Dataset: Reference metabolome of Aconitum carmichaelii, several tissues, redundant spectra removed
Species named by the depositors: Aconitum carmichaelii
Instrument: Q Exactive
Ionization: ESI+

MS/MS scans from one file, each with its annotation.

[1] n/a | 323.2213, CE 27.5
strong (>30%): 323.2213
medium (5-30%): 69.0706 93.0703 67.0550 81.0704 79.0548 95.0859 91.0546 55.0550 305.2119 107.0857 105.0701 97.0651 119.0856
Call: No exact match. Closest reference: FA 18:3;O2 ([M+H-H2O]+ 293.2111), shifted by +30.0106 (+CH2O). That gives C19H31O4+. Treat the relationship as a lead only.
Peak assignments: 55.0550 = C4H7+ | 67.0550 = C5H7+ | 69.0706 = C5H9+ | 79.0548 = C6H7+ | 81.0704 = C6H9+ | 91.0546 = C7H7+ | 93.0703 = C7H9+ | 95.0859 = C7H11+ | 97.0651 = C6H9O+ | 105.0701 = C8H9+ | 107.0857 = C8H11+ | 119.0856 = C9H11+ | 305.2119 = C19H29O3+ | 323.2213 = precursor

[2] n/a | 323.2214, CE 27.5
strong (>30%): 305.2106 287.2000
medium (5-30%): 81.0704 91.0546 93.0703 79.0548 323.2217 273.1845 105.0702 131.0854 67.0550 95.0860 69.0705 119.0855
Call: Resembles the [M+H-2H2O]+ spectrum of FA 18:2;O3 (m/z 293.2111); the precursor differs by +CH2O. That gives C19H31O4+. Treat the relationship as a lead only.
Peak assignments: 67.0550 = C5H7+ | 69.0705 = C5H9+ | 79.0548 = C6H7+ | 81.0704 = C6H9+ | 91.0546 = C7H7+ | 93.0703 = C7H9+ | 95.0860 = C7H11+ | 105.0702 = C8H9+ | 119.0855 = C9H11+ | 131.0854 = C10H11+ | 287.2000 = C19H27O2+ | 305.2106 = C19H29O3+ | 323.2217 = precursor

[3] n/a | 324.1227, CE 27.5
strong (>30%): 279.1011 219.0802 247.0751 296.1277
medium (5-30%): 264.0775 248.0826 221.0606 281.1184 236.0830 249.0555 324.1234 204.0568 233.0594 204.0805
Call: The ion is C19H18NO4+. (p = 0.99).
Peak assignments: 204.0805 = C15H10N+ | 219.0802 = C16H11O+ | 221.0606 = C15H9O2+ | 233.0594 = C16H9O2+ | 247.0751 = C17H11O2+ | 249.0555 = C16H9O3+ | 264.0775 = C17H12O3+• | 279.1011 = C18H15O3+ | 281.1184 = C18H17O3+ | 296.1277 = C18H18NO3+ | 324.1234 = precursor

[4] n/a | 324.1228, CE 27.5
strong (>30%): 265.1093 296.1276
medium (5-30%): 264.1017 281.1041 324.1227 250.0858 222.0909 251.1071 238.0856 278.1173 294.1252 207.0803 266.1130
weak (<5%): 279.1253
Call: The ion is C19H18NO4+. (p = 1.00).
Peak assignments: 207.0803 = C15H11O+ | 222.0909 = C15H12NO+ | 238.0856 = C15H12NO2+ | 250.0858 = C16H12NO2+ | 251.1071 = C17H15O2+ | 264.1017 = C17H14NO2+ | 265.1093 = C17H15NO2+• | 278.1173 = C18H16NO2+ | 281.1041 = C17H15NO3+• | 296.1276 = C18H18NO3+ | 324.1227 = precursor

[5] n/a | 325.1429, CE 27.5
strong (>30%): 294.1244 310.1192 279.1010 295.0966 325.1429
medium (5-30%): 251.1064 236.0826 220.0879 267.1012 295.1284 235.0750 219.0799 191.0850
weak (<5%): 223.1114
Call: The ion is C20H21O4+. (p = 0.95).
Peak assignments: 191.0850 = C15H11+ | 219.0799 = C16H11O+ | 223.1114 = C16H15O+ | 235.0750 = C16H11O2+ | 236.0826 = C16H12O2+• | 251.1064 = C17H15O2+ | 267.1012 = C17H15O3+ | 279.1010 = C18H15O3+ | 294.1244 = C19H18O3+• | 295.0966 = C18H15O4+ | 310.1192 = C19H18O4+• | 325.1429 = precursor

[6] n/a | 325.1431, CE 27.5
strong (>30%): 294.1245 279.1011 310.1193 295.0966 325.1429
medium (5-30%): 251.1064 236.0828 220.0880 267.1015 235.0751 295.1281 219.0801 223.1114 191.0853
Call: The ion is C20H21O4+. (p = 0.95).
Peak assignments: 191.0853 = C15H11+ | 219.0801 = C16H11O+ | 223.1114 = C16H15O+ | 235.0751 = C16H11O2+ | 236.0828 = C16H12O2+• | 251.1064 = C17H15O2+ | 267.1015 = C17H15O3+ | 279.1011 = C18H15O3+ | 294.1245 = C19H18O3+• | 295.0966 = C18H15O4+ | 310.1193 = C19H18O4+• | 325.1429 = precursor

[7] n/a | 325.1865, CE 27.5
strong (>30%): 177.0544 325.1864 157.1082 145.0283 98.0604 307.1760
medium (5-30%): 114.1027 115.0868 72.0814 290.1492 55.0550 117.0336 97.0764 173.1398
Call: Likely formula C15H24N4O4 ([M+H]+, ion C15H25N4O4+). (p = 0.98).
Peak assignments: 55.0550 = C4H7+ | 72.0814 = C4H10N+ | 97.0764 = C5H9N2+ | 98.0604 = C5H8NO+ | 114.1027 = C5H12N3+ | 115.0868 = C5H11N2O+ | 117.0336 = C8H5O+ | 145.0283 = C9H5O2+ | 157.1082 = C6H13N4O+ | 173.1398 = C7H17N4O+ | 177.0544 = C10H9O3+ | 290.1492 = C15H20N3O3+ | 307.1760 = C15H23N4O3+ | 325.1864 = precursor
Possible structures for C15H24N4O4 [M+H]+ (probability): COc1cc(C(O)CC(=O)NCCCCNC(=N)N)ccc1O (in silico) 0.19 | something else 0.81

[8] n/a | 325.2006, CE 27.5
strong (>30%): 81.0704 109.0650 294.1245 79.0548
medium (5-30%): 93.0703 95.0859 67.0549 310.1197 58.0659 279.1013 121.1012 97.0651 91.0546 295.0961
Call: The ion is C18H29O5+. (p = 1.00).
Peak assignments: 67.0549 = C5H7+ | 79.0548 = C6H7+ | 81.0704 = C6H9+ | 91.0546 = C7H7+ | 93.0703 = C7H9+ | 95.0859 = C7H11+ | 97.0651 = C6H9O+ | 109.0650 = C7H9O+ | 121.1012 = C9H13+

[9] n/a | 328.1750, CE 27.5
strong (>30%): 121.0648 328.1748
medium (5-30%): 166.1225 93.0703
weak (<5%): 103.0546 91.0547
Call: The ion is C16H26NO6+. (p = 0.99).
Peak assignments: 93.0703 = C7H9+ | 103.0546 = C8H7+ | 121.0648 = C8H9O+ | 166.1225 = C10H16NO+ | 328.1748 = precursor

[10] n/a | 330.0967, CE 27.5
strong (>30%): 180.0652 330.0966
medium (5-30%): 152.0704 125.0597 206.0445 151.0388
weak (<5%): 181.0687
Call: Best ion formula, uncertain: C17H16NO6+. (p = 0.64).
Peak assignments: 125.0597 = C7H9O2+ | 151.0388 = C8H7O3+ | 152.0704 = C8H10NO2+ | 180.0652 = C9H10NO3+ | 206.0445 = C10H8NO4+ | 330.0966 = precursor

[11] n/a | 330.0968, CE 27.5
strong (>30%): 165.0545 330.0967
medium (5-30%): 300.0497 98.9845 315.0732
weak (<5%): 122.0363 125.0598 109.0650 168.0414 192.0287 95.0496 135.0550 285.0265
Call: Likely formula C17H15NO6 ([M+H]+, ion C17H16NO6+). (p = 0.91).
Peak assignments: 109.0650 = C7H9O+ | 125.0598 = C7H9O2+ | 165.0545 = C9H9O3+ | 192.0287 = C9H6NO4+ | 300.0497 = C15H10NO6+ | 315.0732 = C16H13NO6+• | 330.0967 = precursor

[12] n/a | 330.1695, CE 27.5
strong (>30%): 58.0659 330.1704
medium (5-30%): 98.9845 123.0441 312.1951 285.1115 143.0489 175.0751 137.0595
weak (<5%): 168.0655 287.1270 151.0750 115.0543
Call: Level 3: related to the [M]+ ion of Lotusine, COc1cc2c(cc1O)CC[N+](C)(C)C2Cc1ccc(O)cc1, with +O (+15.9949 Da). That gives C19H24NO4+. Reads as an extra oxygen (hydroxylated or oxidized form). The link is tentative.
Peak assignments: 58.0659 = C3H8N+ | 115.0543 = C9H7+ | 123.0441 = C7H7O2+ | 137.0595 = C8H9O2+ | 143.0489 = C10H7O+ | 151.0750 = C9H11O2+ | 175.0751 = C11H11O2+ | 285.1115 = C17H17O4+ | 287.1270 = C17H19O4+ | 330.1704 = precursor

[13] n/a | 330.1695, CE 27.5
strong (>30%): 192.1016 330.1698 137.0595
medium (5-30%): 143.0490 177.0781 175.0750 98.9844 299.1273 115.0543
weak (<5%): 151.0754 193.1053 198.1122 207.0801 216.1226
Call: [M+H]+ of Reticuline (C19H23NO4); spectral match. COc1ccc(CC2c3cc(O)c(OC)cc3CCN2C)cc1O.
Peak assignments: 115.0543 = C9H7+ | 137.0595 = C8H9O2+ (*Cc1ccc(OC)c(O)c1) | 143.0490 = C10H7O+ | 151.0754 = C9H11O2+ | 175.0750 = C11H11O2+ | 177.0781 = C10H11NO2+• | 192.1016 = C11H14NO2+ (*C1c2cc(O)c(OC)cc2CCN1C) | 299.1273 = C18H19O4+ | 330.1698 = precursor

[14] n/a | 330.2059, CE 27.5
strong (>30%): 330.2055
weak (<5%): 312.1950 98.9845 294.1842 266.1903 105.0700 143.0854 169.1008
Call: The ion is C20H28NO3+. (p = 0.97).
Peak assignments: 105.0700 = C8H9+ | 143.0854 = C11H11+ | 169.1008 = C13H13+ | 266.1903 = C19H24N+ | 312.1950 = C20H26NO2+ | 330.2055 = precursor
Possible structures for C20H27NO3 [M+H]+ (probability): C=C1C2CC3C4N5CC6(C)CCCC47C6C5CC3(C1O)C7(O)C2O 0.20 | Hetisine, C=C1CC23CC4C5C6(C)CC(O)CC57C(C2C(O)C1C(O)C37)N4C6 0.15 | Pseudokobusine, C=C1C2CC3C4N5CC6(C)CCCC47C(C2O)C3(CC5(O)C67)C1O 0.08 | something else 0.57

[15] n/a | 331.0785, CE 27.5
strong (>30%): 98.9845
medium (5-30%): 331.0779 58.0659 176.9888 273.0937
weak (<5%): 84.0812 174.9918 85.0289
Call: No annotation.

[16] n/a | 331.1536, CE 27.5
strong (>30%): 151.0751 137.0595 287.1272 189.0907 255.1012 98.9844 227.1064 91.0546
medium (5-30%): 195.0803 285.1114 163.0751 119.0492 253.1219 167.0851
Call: The ion is C19H23O5+. (p = 1.00).
Peak assignments: 91.0546 = C7H7+ | 119.0492 = C8H7O+ | 137.0595 = C8H9O2+ | 151.0751 = C9H11O2+ | 163.0751 = C10H11O2+ | 167.0851 = C13H11+ | 189.0907 = C12H13O2+ | 195.0803 = C14H11O+ | 227.1064 = C15H15O2+ | 253.1219 = C17H17O2+ | 255.1012 = C16H15O3+ | 285.1114 = C17H17O4+ | 287.1272 = C17H19O4+

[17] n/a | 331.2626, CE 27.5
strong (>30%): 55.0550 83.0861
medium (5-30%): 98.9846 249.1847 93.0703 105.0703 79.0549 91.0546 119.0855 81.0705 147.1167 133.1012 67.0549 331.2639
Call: The ion is C22H35O2+. (p = 0.96).
Peak assignments: 55.0550 = C4H7+ | 67.0549 = C5H7+ | 79.0549 = C6H7+ | 81.0705 = C6H9+ | 83.0861 = C6H11+ | 91.0546 = C7H7+ | 93.0703 = C7H9+ | 105.0703 = C8H9+ | 119.0855 = C9H11+ | 133.1012 = C10H13+ | 147.1167 = C11H15+ | 249.1847 = C16H25O2+ | 331.2639 = precursor

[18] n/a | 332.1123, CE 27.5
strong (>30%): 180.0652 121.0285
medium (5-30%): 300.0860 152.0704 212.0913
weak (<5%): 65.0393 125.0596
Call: Likely formula C17H17NO6 ([M+H]+, ion C17H18NO6+). (p = 1.00).
Peak assignments: 65.0393 = C5H5+ | 121.0285 = C7H5O2+ | 152.0704 = C8H10NO2+ | 180.0652 = C9H10NO3+ | 212.0913 = C10H14NO4+ | 300.0860 = C16H14NO5+
Possible structures for C17H17NO6 [M+H]+ (probability): COC(=O)c1cc(OC)c(OC)cc1NC(=O)c1ccccc1O (in silico) 0.18 | something else 0.82

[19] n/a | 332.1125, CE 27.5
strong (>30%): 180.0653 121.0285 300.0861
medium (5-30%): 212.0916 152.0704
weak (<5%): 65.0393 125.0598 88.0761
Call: Likely formula C17H17NO6 ([M+H]+, ion C17H18NO6+). (p = 1.00).
Peak assignments: 65.0393 = C5H5+ | 121.0285 = C7H5O2+ | 152.0704 = C8H10NO2+ | 180.0653 = C9H10NO3+ | 212.0916 = C10H14NO4+ | 300.0861 = C16H14NO5+
Possible structures for C17H17NO6 [M+H]+ (probability): COC(=O)c1cc(OC)c(OC)cc1NC(=O)c1ccccc1O (in silico) 0.18 | something else 0.82

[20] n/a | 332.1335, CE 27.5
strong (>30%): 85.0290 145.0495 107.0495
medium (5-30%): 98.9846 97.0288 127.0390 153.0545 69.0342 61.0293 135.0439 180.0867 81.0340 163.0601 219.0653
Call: Likely formula C14H18O8 ([M+NH4]+, ion C14H22NO8+). (p = 0.96).
Peak assignments: 61.0293 = C2H5O2+ | 69.0342 = C4H5O+ | 81.0340 = C5H5O+ | 85.0290 = C4H5O2+ | 97.0288 = C5H5O2+ | 107.0495 = C7H7O+ | 127.0390 = C6H7O3+ | 135.0439 = C8H7O2+ | 145.0495 = C6H9O4+ | 153.0545 = C8H9O3+ | 163.0601 = C6H11O5+ | 180.0867 = C6H14NO5+ | 219.0653 = C12H11O4+
Possible structures for C14H18O8 [M+NH4]+ (probability): O=C(O)Cc1ccc(OC2OC(CO)C(O)C(O)C2O)cc1 0.25 | O=C(Cc1ccc(O)cc1)OC1OC(CO)C(O)C(O)C1O (in silico) 0.05 | 2-Hydroxyphenylacetic acid O-b-glucoside, O=C(O)Cc1ccccc1OC1OC(CO)C(O)C(O)C1O 0.04 | Mandelic acid O-Glucopyranoside, O=C(O)C(OC1OC(CO)C(O)C(O)C1O)c1ccccc1 0.04 | something else 0.62
